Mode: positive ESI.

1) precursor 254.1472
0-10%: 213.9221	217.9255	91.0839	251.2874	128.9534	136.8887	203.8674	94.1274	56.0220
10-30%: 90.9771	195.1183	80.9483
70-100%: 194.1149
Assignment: Unassigned. Retention 109 s.

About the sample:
Organism or sample type: Homo sapiens
MS platform: Q Exactive
Material: blood plasma
Data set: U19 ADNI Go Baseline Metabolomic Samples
